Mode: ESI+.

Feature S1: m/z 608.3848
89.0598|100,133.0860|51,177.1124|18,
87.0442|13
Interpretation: HO-PEG13-OH, OCCOCCOCCOCCOCCOCCOCCOCCOCCOCCOCCOCCOCCO; C26H54O14, [M+NH4]+. No standard was run. Likely class: Organooxygen compounds. (p = 0.97). Retention time: 182 s.
Peak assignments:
177.1124: C8H17O4+ (piece *CCOCCOCCOCCO)
133.0860: C6H13O3+ (piece *CCOCCOCCO)
89.0598: C4H9O2+ (piece *CCOCCO)
87.0442: C4H7O2+
Candidates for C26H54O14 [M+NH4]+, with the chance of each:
HO-PEG13-OH, OCCOCCOCCOCCOCCOCCOCCOCCOCCOCCOCCOCCOCCO 0.97
other 0.03

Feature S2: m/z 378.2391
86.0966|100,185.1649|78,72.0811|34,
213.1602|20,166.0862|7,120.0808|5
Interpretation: Ion C20H32N3O4+, likely [M+H]+ of C20H31N3O4; structure open. Likely class: Polypeptides. (p = 1.00). Retention time: 182 s.
Peak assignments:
213.1602: C11H21N2O2+
185.1649: C10H21N2O+
166.0862: C9H12NO2+
120.0808: C8H10N+
86.0966: C5H12N+
72.0811: C4H10N+
Candidates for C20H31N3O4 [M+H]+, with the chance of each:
Ile-Val-Phe, CCC(C)C(N)C(=O)NC(C(=O)NC(Cc1ccccc1)C(=O)O)C(C)C 0.44
Leu-Val-Phe, CC(C)CC(N)C(=O)NC(C(=O)NC(Cc1ccccc1)C(=O)O)C(C)C 0.04
Val-Ile-Phe, CCC(C)C(NC(=O)C(N)C(C)C)C(=O)NC(Cc1ccccc1)C(=O)O 0.03
other 0.49

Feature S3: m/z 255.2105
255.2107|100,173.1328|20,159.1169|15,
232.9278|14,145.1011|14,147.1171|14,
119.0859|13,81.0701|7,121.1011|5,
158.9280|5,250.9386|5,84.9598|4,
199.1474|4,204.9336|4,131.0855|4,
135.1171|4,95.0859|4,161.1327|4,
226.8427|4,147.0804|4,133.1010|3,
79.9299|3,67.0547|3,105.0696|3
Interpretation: Ion formula C19H27+; adduct and structure open. (p = 1.00). Retention time: 175 s.
Peak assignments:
255.2107: C19H27+ (precursor)
199.1474: C15H19+
173.1328: C13H17+
161.1327: C12H17+
159.1169: C12H15+
147.1171: C11H15+
145.1011: C11H13+
135.1171: C10H15+
133.1010: C10H13+
131.0855: C10H11+
121.1011: C9H13+
119.0859: C9H11+
105.0696: C8H9+
95.0859: C7H11+
81.0701: C6H9+
67.0547: C5H7+
Candidates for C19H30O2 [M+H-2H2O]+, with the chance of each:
CC12C=CCC1C1C(O)CC3CC(O)CCC3(C)C1CC2 0.08
CC12C=CC3C(CCC4CC(O)CCC43C)C1CCC2O 0.05
Cetadiol, CC12CCC3C(CC=C4CC(O)CCC43C)C1CC(O)C2 0.03
other 0.84

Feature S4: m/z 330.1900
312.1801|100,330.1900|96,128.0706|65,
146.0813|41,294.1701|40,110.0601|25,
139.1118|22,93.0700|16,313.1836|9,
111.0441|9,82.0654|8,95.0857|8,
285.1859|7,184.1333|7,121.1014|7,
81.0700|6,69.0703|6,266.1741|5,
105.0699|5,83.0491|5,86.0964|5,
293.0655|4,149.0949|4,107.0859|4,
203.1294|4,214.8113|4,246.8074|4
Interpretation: Formula C16H27NO6 ([M+H]+), rings plus double bonds: 4. No structure assigned. Retention time: 193 s.
Peak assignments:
330.1900: C16H28NO6+ (precursor)
312.1801: C16H26NO5+
294.1701: C16H24NO4+
266.1741: C15H24NO3+
184.1333: C10H18NO2+
146.0813: C6H12NO3+
139.1118: C9H15O+
128.0706: C6H10NO2+
121.1014: C9H13+
111.0441: C6H7O2+
110.0601: C6H8NO+
107.0859: C8H11+
105.0699: C8H9+
95.0857: C7H11+
93.0700: C7H9+
86.0964: C5H12N+
83.0491: C5H7O+
82.0654: C5H8N+
81.0700: C6H9+
69.0703: C5H9+

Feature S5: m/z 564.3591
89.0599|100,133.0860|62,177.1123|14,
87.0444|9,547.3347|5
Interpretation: [M+NH4]+, C24H50O13, O(CCOCCOCCOCCOCCO)CCOCCOCCOCCOCCOCCOCCO, dodecaethylene glycol [level 2]. Class: Organooxygen compounds. Retention time: 178 s.
Peak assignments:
547.3347: C24H51O13+
177.1123: C8H17O4+ (piece *CCOCCOCCOCCO)
133.0860: C6H13O3+ (piece *CCOCCOCCO)
89.0599: C4H9O2+ (piece *CCOCCO)
87.0444: C4H7O2+

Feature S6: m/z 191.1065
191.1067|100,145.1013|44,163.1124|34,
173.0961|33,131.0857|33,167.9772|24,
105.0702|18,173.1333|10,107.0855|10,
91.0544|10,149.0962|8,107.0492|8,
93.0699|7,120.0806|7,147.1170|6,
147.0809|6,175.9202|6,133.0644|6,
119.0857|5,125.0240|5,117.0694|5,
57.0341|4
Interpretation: The ion is best explained as C12H15O2+. Retention time: 180 s.
Peak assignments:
191.1067: C12H15O2+ (precursor)
173.0961: C12H13O+
163.1124: C11H15O+
149.0962: C10H13O+
147.1170: C11H15+
147.0809: C10H11O+
145.1013: C11H13+
133.0644: C9H9O+
131.0857: C10H11+
119.0857: C9H11+
117.0694: C9H9+
107.0855: C8H11+
107.0492: C7H7O+
105.0702: C8H9+
93.0699: C7H9+
91.0544: C7H7+
57.0341: C3H5O+

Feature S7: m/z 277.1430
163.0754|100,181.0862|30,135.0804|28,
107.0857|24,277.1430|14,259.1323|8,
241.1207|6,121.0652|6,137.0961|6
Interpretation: Ion C16H21O4+, likely [M+H]+ of C16H20O4; structure open. (p = 0.70). Retention time: 185 s.
Peak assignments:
277.1430: C16H21O4+ (precursor)
259.1323: C16H19O3+
181.0862: C10H13O3+
163.0754: C10H11O2+
137.0961: C9H13O+
135.0804: C9H11O+
121.0652: C8H9O+
107.0857: C8H11+
Candidates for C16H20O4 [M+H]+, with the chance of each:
CC1=C(C)C(=O)C(CCC2(C)CCC(=O)O2)=C(C)C1=O 0.15
CC(=CCC1=C(C)C(=O)C(C)=C(C)C1=O)CCC(=O)O 0.09
other 0.76

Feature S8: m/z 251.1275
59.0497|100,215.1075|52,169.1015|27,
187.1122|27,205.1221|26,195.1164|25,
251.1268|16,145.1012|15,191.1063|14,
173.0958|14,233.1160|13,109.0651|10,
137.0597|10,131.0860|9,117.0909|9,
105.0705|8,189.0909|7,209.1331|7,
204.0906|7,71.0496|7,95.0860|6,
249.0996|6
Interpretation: Ion C14H19O4+, likely [M+H]+ of C14H18O4; structure open. (p = 0.87). Retention time: 176 s.
Peak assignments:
251.1268: C14H19O4+ (precursor)
215.1075: C14H15O2+
205.1221: C13H17O2+
191.1063: C12H15O2+
189.0909: C12H13O2+
187.1122: C13H15O+
173.0958: C12H13O+
169.1015: C13H13+
145.1012: C11H13+
137.0597: C8H9O2+
131.0860: C10H11+
117.0909: C6H13O2+
109.0651: C7H9O+
105.0705: C8H9+
95.0860: C7H11+
71.0496: C4H7O+
59.0497: C3H7O+

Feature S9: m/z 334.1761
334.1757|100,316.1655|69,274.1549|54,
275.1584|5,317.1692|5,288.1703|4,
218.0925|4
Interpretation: Ion C17H24N3O4+, likely [M+H]+ of C17H23N3O4; structure open. (p = 0.90). Retention time: 181 s.
Peak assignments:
334.1757: C17H24N3O4+ (precursor)
316.1655: C17H22N3O3+
288.1703: C16H22N3O2+
274.1549: C15H20N3O2+
218.0925: C11H12N3O2+

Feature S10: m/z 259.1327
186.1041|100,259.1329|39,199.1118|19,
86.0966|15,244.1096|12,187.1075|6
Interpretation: Formula only (level 4): ion C16H19O3+; adduct uncertain. Retention time: 183 s.
Peak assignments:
259.1329: C16H19O3+ (precursor)
244.1096: C15H16O3+•
199.1118: C14H15O+
186.1041: C13H14O+•

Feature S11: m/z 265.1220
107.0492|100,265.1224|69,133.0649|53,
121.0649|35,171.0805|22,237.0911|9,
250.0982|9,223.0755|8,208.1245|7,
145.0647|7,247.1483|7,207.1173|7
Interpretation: Ion formula C18H17O2+; adduct and structure open. (p = 1.00). Retention time: 191 s.
Peak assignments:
265.1224: C18H17O2+ (precursor)
237.0911: C16H13O2+
223.0755: C15H11O2+
207.1173: C16H15+
171.0805: C12H11O+
145.0647: C10H9O+
133.0649: C9H9O+
121.0649: C8H9O+
107.0492: C7H7O+

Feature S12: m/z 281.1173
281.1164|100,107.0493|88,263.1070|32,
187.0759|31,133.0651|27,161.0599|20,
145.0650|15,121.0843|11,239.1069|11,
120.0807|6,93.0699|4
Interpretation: Ion formula C18H17O3+; adduct and structure open. (p = 1.00). Retention time: 197 s.
Peak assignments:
281.1164: C18H17O3+ (precursor)
263.1070: C18H15O2+
239.1069: C16H15O2+
187.0759: C12H11O2+
161.0599: C10H9O2+
145.0650: C10H9O+
133.0651: C9H9O+
107.0493: C7H7O+
93.0699: C7H9+

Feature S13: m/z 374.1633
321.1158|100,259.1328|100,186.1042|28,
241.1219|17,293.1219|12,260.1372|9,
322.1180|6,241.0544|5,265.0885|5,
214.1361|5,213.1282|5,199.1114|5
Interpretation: Ion C17H28NO6S+, likely [M+NH4]+ of C17H24O6S; structure open. (p = 0.95). Retention time: 195 s.
Peak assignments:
321.1158: C17H21O4S+
293.1219: C16H21O3S+
265.0885: C14H17O3S+
259.1328: C16H19O3+
241.1219: C16H17O2+
241.0544: C11H13O4S+
213.1282: C15H17O+
199.1114: C14H15O+
186.1042: C13H14O+•

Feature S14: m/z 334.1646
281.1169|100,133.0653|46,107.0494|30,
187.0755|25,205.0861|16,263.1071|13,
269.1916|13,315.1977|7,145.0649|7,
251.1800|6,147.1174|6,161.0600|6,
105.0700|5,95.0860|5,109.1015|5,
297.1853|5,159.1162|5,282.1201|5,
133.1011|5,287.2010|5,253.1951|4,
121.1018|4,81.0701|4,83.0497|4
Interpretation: Ion C18H24NO5+, likely [M+NH4]+ of C18H20O5; structure open. (p = 0.94). Retention time: 197 s.
Peak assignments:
281.1169: C18H17O3+
263.1071: C18H15O2+
205.0861: C12H13O3+
187.0755: C12H11O2+
161.0600: C10H9O2+
159.1162: C12H15+
147.1174: C11H15+
145.0649: C10H9O+
133.1011: C10H13+
133.0653: C9H9O+
121.1018: C9H13+
109.1015: C8H13+
107.0494: C7H7O+
105.0700: C8H9+
95.0860: C7H11+
83.0497: C5H7O+
81.0701: C6H9+

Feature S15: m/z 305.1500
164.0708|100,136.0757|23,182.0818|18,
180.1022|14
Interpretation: Ion formula C16H21N2O4+; adduct and structure open. (p = 1.00). Retention time: 179 s.
Peak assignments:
182.0818: C9H12NO3+
180.1022: C10H14NO2+
164.0708: C9H10NO2+
136.0757: C8H10NO+

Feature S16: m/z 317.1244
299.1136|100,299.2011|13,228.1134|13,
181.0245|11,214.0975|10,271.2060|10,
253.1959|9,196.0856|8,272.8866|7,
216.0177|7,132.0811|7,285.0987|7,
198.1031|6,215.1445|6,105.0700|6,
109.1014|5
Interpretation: Ion formula C15H17N4O4+; adduct and structure open. (p = 0.99). Retention time: 179 s.
Peak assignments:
299.1136: C15H15N4O3+
285.0987: C14H13N4O3+
228.1134: C13H14N3O+
214.0975: C12H12N3O+
198.1031: C12H12N3+
181.0245: C7H5N2O4+
132.0811: C9H10N+
109.1014: C8H13+
105.0700: C8H9+

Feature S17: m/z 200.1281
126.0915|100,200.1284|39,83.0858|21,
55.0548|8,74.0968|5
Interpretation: Ion formula C10H18NO3+; adduct and structure open. (p = 1.00). Retention time: 198 s.
Peak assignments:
200.1284: C10H18NO3+ (precursor)
126.0915: C7H12NO+
83.0858: C6H11+
74.0968: C4H12N+
55.0548: C4H7+

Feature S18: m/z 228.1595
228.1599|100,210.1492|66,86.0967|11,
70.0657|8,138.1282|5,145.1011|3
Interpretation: Ion formula C12H22NO3+; adduct and structure open. (p = 0.99). Retention time: 184 s.
Peak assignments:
228.1599: C12H22NO3+ (precursor)
210.1492: C12H20NO2+
145.1011: C11H13+
138.1282: C9H16N+
86.0967: C5H12N+
70.0657: C4H8N+

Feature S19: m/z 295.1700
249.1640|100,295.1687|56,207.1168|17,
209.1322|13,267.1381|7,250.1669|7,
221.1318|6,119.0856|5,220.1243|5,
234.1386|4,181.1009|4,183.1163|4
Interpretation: Ion formula C20H23O2+; adduct and structure open. (p = 1.00). Retention time: 176 s.
Peak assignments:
295.1687: C20H23O2+ (precursor)
267.1381: C18H19O2+
249.1640: C19H21+
221.1318: C17H17+
209.1322: C16H17+
207.1168: C16H15+
183.1163: C14H15+
181.1009: C14H13+
119.0856: C9H11+

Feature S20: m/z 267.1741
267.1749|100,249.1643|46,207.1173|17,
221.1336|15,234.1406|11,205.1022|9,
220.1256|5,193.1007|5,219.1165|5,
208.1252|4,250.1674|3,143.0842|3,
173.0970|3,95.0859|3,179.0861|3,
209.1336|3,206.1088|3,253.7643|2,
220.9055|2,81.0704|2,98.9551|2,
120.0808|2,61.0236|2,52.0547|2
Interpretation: Ion formula C19H23O+; adduct and structure open. (p = 0.99). Retention time: 176 s.
Peak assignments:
267.1749: C19H23O+ (precursor)
249.1643: C19H21+
234.1406: C18H18+•
221.1336: C17H17+
220.1256: C17H16+•
219.1165: C17H15+
209.1336: C16H17+
207.1173: C16H15+
205.1022: C16H13+
193.1007: C15H13+
179.0861: C14H11+
173.0970: C12H13O+
95.0859: C7H11+
81.0704: C6H9+

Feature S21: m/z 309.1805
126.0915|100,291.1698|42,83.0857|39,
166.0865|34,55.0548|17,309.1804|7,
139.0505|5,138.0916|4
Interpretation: Ion C16H25N2O4+; neutral C16H24N2O4, RDBE 6; structure open. Retention time: 185 s.
Peak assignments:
309.1804: C16H25N2O4+ (precursor)
291.1698: C16H23N2O3+
166.0865: C9H12NO2+
139.0505: C6H7N2O2+
138.0916: C8H12NO+
126.0915: C7H12NO+
83.0857: C6H11+
55.0548: C4H7+

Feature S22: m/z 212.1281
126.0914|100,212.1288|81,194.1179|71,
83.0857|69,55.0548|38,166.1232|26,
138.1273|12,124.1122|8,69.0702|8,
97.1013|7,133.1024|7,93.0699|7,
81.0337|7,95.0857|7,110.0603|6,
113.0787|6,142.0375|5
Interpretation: Ion C11H18NO3+, likely [M+H]+ of C11H17NO3; structure open. (p = 0.84). Retention time: 175 s.
Peak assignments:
212.1288: C11H18NO3+ (precursor)
194.1179: C11H16NO2+
166.1232: C10H16NO+
138.1273: C9H16N+
126.0914: C7H12NO+
124.1122: C8H14N+
110.0603: C6H8NO+
97.1013: C7H13+
95.0857: C7H11+
93.0699: C7H9+
83.0857: C6H11+
81.0337: C5H5O+
69.0702: C5H9+
55.0548: C4H7+

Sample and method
Organism: Rattus norvegicus
Acquired on: Q Exactive
Preparation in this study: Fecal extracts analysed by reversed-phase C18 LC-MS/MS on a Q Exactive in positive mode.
Setting: chronic disruption of rhythms
Treatment: prebiotic diet
Material: feces
Dataset: ONR Primary - Rat - fecal
